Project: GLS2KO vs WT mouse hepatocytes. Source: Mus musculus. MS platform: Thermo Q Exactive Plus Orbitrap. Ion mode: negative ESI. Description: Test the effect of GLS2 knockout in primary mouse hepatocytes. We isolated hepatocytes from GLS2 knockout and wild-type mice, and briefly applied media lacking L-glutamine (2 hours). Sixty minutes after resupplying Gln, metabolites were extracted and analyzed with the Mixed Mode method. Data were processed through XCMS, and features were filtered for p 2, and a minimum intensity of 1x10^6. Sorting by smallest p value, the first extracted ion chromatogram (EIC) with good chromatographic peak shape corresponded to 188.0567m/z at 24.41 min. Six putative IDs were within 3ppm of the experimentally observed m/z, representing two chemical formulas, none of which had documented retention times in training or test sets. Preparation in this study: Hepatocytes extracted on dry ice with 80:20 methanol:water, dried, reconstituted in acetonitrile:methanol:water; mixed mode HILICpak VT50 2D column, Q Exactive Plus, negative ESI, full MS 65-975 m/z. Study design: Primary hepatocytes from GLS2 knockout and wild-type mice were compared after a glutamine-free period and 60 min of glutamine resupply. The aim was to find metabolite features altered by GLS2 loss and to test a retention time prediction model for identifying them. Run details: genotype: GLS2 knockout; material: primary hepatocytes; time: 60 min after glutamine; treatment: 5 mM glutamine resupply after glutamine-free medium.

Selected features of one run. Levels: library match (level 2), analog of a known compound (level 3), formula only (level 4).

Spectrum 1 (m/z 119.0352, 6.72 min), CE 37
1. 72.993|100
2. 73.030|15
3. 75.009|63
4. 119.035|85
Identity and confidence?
Composition C4H7O4-; not identified further. Likely class: Organooxygen compounds. (p = 1.00).
Peak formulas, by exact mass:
119.035 = C4H7O4- (precursor)
75.009 = C2H3O3- loss of C2H4O
73.030 = C3H5O2- loss of CH2O2
72.993 = C2HO3- loss of C2H6O

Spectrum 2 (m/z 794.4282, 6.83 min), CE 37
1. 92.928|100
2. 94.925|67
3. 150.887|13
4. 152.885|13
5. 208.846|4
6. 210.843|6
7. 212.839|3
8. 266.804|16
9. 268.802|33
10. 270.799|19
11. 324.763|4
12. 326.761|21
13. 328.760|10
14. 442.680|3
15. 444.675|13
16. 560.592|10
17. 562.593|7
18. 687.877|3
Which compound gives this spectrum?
Unknown.

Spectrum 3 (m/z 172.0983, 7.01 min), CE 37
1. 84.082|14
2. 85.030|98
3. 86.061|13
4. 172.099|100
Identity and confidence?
Ion C8H14NO3-, likely [M-H]- of C8H15NO3; structure open. (p = 0.99).
Possible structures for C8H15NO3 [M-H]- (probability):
CC(C)(C(=O)O)N1CCOCC1 0.33
none of these 0.67
Peak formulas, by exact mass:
172.099 = C8H14NO3- (precursor)
86.061 = C4H8NO- loss of C4H6O2
85.030 = C4H5O2- loss of C4H9NO
84.082 = C5H10N- loss of C3H4O3

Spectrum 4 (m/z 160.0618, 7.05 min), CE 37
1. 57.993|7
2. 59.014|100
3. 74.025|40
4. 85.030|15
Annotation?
Ion C6H10NO4-, likely [M-H]- of C6H11NO4; structure open. (p = 0.98).
Possible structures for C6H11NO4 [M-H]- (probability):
4-[acetyl(hydroxy)amino]butanoic acid, CC(=O)N(O)CCCC(=O)O 0.26
none of these 0.74
Peak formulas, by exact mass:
85.030 = C4H5O2- loss of C2H5NO2
74.025 = C2H4NO2- loss of C4H6O2
59.014 = C2H3O2-
57.993 = CNO2-

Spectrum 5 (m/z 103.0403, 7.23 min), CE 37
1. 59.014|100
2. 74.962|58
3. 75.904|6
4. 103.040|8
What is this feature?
Composition C4H7O3-; not identified further. (p = 1.00).
Peak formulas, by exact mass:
103.040 = C4H7O3- (precursor)
59.014 = C2H3O2- loss of C2H4O

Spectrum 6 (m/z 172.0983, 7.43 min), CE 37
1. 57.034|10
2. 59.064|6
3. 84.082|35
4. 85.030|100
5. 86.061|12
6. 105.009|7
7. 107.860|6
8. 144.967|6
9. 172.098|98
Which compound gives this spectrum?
Ion C8H14NO3-, likely [M-H]- of C8H15NO3; structure open. (p = 0.98).
Possible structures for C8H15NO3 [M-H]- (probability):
CC(C)(C(=O)O)N1CCOCC1 0.33
none of these 0.67
Peak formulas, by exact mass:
172.098 = C8H14NO3- (precursor)
86.061 = C4H8NO- loss of C4H6O2
85.030 = C4H5O2- loss of C4H9NO
84.082 = C5H10N- loss of C3H4O3
57.034 = C3H5O-

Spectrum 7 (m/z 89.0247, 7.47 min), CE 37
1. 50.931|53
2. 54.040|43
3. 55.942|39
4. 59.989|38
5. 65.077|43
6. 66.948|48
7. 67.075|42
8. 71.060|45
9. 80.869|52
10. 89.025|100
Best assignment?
No confident match or formula.

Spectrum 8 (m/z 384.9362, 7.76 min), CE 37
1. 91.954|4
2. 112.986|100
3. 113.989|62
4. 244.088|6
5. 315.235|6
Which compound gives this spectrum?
Unknown.

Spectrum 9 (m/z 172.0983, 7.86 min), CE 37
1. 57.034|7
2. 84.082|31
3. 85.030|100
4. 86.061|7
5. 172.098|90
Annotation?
Ion C8H14NO3-, likely [M-H]- of C8H15NO3; structure open. (p = 0.99).
Possible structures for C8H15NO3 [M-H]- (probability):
CC(C)(C(=O)O)N1CCOCC1 0.33
none of these 0.67
Peak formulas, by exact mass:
172.098 = C8H14NO3- (precursor)
86.061 = C4H8NO- loss of C4H6O2
85.030 = C4H5O2- loss of C4H9NO
84.082 = C5H10N- loss of C3H4O3
57.034 = C3H5O-

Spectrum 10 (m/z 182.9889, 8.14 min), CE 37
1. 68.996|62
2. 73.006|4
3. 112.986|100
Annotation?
Composition C3HF6O2-; not identified further. (p = 0.97).
Peak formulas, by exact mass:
112.986 = C2F3O2- loss of CHF3
68.996 = CF3-

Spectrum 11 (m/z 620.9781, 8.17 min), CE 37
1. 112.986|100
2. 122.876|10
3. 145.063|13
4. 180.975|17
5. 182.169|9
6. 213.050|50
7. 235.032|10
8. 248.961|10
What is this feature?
No annotation.

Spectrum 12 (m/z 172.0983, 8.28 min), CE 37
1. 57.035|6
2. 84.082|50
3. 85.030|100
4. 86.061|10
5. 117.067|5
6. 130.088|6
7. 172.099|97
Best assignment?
Ion C8H14NO3-, likely [M-H]- of C8H15NO3; structure open. (p = 0.99).
Possible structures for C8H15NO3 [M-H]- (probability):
CC(C)(C(=O)O)N1CCOCC1 0.33
none of these 0.67
Peak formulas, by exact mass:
172.099 = C8H14NO3- (precursor)
130.088 = C6H12NO2- loss of C2H2O
86.061 = C4H8NO- loss of C4H6O2
85.030 = C4H5O2- loss of C4H9NO
84.082 = C5H10N- loss of C3H4O3
57.035 = C3H5O-

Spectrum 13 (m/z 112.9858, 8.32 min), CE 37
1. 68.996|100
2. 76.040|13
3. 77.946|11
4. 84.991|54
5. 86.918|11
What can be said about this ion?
Ion C2F3O2-, likely [M-H]- of C2HF3O2; structure open. Likely class: Carboxylic acids and derivatives. (p = 0.99).
Possible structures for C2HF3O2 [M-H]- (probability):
Trifluoroacetic acid, O=C(O)C(F)(F)F 0.43
2,2-difluoro-2-hydroxyacetyl fluoride, O=C(F)C(O)(F)F 0.18
fluoro 2,2-difluoroacetate, O=C(OF)C(F)F 0.03
none of these 0.36
Peak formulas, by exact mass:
84.991 = CF3O- loss of CO
68.996 = CF3- loss of CO2

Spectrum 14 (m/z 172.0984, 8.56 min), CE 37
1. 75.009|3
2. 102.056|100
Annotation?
Ion C8H14NO3-, likely [M-H]- of C8H15NO3; structure open. Likely class: Carboxylic acids and derivatives. (p = 0.98).
Peak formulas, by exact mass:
102.056 = C4H8NO2- loss of C4H6O

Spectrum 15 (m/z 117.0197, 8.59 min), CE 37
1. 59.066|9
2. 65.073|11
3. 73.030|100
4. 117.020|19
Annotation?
Ion C4H5O4-, likely [M-H]- of C4H6O4; structure open. (p = 0.97).
Possible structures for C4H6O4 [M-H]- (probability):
Succinic acid, O=C(O)CCC(=O)O 0.42
CC(O)C(=O)C(=O)O 0.05
Methylmalonic acid, CC(C(=O)O)C(=O)O 0.05
none of these 0.48
Peak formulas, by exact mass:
117.020 = C4H5O4- (precursor)
73.030 = C3H5O2- loss of CO2

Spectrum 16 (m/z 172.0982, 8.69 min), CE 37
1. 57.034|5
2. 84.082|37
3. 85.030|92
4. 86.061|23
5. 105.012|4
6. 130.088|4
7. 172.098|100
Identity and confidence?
Composition C8H14NO3-; not identified further. (p = 1.00).
Peak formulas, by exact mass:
172.098 = C8H14NO3- (precursor)
130.088 = C6H12NO2- loss of C2H2O
86.061 = C4H8NO- loss of C4H6O2
85.030 = C4H5O2- loss of C4H9NO
84.082 = C5H10N- loss of C3H4O3
57.034 = C3H5O-

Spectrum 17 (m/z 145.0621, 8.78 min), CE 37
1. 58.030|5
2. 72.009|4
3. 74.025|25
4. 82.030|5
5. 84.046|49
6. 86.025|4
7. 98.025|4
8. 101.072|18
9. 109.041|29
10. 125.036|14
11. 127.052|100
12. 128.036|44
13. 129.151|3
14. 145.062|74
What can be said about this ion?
Level 2: Glutamine | C5H10N2O3 | [M-H]- | N=C(O)CCC(N)C(=O)O The isomer Ala-gly (CC(N)C(=O)NCC(=O)O) fits about as well. Belongs to Organic acids and derivatives > Carboxylic acids and derivatives.
Peak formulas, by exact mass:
145.062 = C5H9N2O3- (precursor)
128.036 = C5H6NO3- loss of NH3
127.052 = C5H7N2O2- loss of H2O
109.041 = C5H5N2O- loss of 2 H2O
101.072 = C4H9N2O- loss of CO2
98.025 = C4H4NO2- loss of CH5NO
84.046 = C4H6NO- loss of CH3NO2
74.025 = C2H4NO2- loss of C3H5NO
72.009 = C2H2NO2- loss of C3H7NO
58.030 = C2H4NO- loss of C3H5NO2

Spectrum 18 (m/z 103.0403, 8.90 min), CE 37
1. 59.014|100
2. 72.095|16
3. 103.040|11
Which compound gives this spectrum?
Composition C4H7O3-; not identified further. (p = 1.00).
Peak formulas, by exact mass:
103.040 = C4H7O3- (precursor)
59.014 = C2H3O2- loss of C2H4O

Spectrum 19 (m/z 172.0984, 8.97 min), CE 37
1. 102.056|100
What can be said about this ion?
Ion C8H14NO3-, likely [M-H]- of C8H15NO3; structure open. Likely class: Carboxylic acids and derivatives. (p = 0.98).
Peak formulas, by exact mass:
102.056 = C4H8NO2- loss of C4H6O

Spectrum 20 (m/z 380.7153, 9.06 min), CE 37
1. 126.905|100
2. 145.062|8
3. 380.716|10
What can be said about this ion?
Not annotated.

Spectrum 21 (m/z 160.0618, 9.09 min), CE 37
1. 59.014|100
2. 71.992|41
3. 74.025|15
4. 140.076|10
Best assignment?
Composition C6H10NO4-; not identified further. (p = 0.99).
Peak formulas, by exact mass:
74.025 = C2H4NO2- loss of C4H6O2
59.014 = C2H3O2-

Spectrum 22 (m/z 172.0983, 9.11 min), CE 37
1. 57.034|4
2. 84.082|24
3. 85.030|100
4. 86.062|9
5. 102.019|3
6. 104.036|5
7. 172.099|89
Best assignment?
Ion C8H14NO3-, likely [M-H]- of C8H15NO3; structure open. (p = 0.99).
Possible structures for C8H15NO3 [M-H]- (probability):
CC(C)(C(=O)O)N1CCOCC1 0.33
none of these 0.67
Peak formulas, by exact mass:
172.099 = C8H14NO3- (precursor)
104.036 = C3H6NO3- loss of C5H8
86.062 = C4H8NO- loss of C4H6O2
85.030 = C4H5O2- loss of C4H9NO
84.082 = C5H10N- loss of C3H4O3
57.034 = C3H5O-

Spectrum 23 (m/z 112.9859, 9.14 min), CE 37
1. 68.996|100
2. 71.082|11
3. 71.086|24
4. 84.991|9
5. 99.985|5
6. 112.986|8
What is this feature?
Ion C2F3O2-, likely [M-H]- of C2HF3O2; structure open. Likely class: Carboxylic acids and derivatives. (p = 0.99).
Possible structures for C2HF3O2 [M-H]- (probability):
Trifluoroacetic acid, O=C(O)C(F)(F)F 0.43
2,2-difluoro-2-hydroxyacetyl fluoride, O=C(F)C(O)(F)F 0.19
none of these 0.38
Peak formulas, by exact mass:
112.986 = C2F3O2- (precursor)
84.991 = CF3O- loss of CO
68.996 = CF3- loss of CO2

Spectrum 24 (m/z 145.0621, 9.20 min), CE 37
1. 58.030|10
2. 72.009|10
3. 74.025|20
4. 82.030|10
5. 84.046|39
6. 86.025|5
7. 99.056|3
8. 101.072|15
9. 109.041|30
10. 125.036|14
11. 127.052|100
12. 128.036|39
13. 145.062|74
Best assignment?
Neutral formula C5H10N2O3 ([M-H]-); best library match Glutamine, SMILES N=C(O)CCC(N)C(=O)O. Could also be Ala-gly (CC(N)C(=O)NCC(=O)O). Belongs to Carboxylic acids and derivatives.
Peak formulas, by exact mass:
145.062 = C5H9N2O3- (precursor)
128.036 = C5H6NO3- loss of NH3
127.052 = C5H7N2O2- loss of H2O
109.041 = C5H5N2O- loss of 2 H2O
101.072 = C4H9N2O- loss of CO2
84.046 = C4H6NO- loss of CH3NO2
74.025 = C2H4NO2- loss of C3H5NO
72.009 = C2H2NO2- loss of C3H7NO
58.030 = C2H4NO- loss of C3H5NO2

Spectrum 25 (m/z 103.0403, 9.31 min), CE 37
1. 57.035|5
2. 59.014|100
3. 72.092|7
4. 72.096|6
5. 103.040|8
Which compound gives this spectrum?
Composition C4H7O3-; not identified further. (p = 1.00).
Peak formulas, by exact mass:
103.040 = C4H7O3- (precursor)
59.014 = C2H3O2- loss of C2H4O
57.035 = C3H5O- loss of CH2O2

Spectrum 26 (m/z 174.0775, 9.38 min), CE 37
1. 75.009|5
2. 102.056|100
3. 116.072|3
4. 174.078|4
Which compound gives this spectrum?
Ion C7H12NO4-, likely [M-H]- of C7H13NO4; structure open. Likely class: Carboxylic acids and derivatives. (p = 0.98).
Peak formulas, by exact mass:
174.078 = C7H12NO4- (precursor)
102.056 = C4H8NO2- loss of C3H4O2
75.009 = C2H3O3- loss of C5H9NO

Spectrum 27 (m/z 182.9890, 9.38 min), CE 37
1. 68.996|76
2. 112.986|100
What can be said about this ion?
Composition C3HF6O2-; not identified further. (p = 1.00).
Peak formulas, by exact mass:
112.986 = C2F3O2- loss of CHF3
68.996 = CF3-

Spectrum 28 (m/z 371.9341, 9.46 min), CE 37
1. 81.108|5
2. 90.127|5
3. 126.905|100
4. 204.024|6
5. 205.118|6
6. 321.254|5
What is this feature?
No annotation.

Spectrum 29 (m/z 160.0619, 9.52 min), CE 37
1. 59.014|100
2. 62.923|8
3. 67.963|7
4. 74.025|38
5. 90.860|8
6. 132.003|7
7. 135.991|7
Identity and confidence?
Composition C6H10NO4-; not identified further. (p = 0.98).
Peak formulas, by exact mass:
74.025 = C2H4NO2- loss of C4H6O2
59.014 = C2H3O2-
